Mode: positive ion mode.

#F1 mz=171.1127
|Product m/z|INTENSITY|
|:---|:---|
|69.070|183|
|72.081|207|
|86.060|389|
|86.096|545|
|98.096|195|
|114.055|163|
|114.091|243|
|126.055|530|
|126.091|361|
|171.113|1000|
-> Ion formula probably C8H15N2O2+. Estimated probability 0.78. RT = 0.4 min.
Peaks:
69.070 C5H9+
72.081 C4H10N+ (loss of C4H5NO2)
86.060 C4H8NO+ (loss of C4H7NO)
86.096 C5H12N+ (loss of C3H3NO2)
98.096 C6H12N+ (loss of C2H3NO2)
114.055 C5H8NO2+ (loss of C3H7N)
114.091 C6H12NO+ (loss of C2H3NO)
126.055 C6H8NO2+ (loss of C2H7N)
126.091 C7H12NO+ (loss of CH3NO)
171.113 precursor

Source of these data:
Species: Bacillus stratosphericus
MS platform: Q Exactive Plus
Preparation in this study: Bacterial cultures extracted with ethyl acetate; Q Exactive Plus, electrospray positive mode.
Method: Q Exactive Plus, positive ESI
Extract: ethyl acetate
Material: bacterial culture extract from marine coral isolate
Dataset: 18 Bacterial Strains 03092020
Accession: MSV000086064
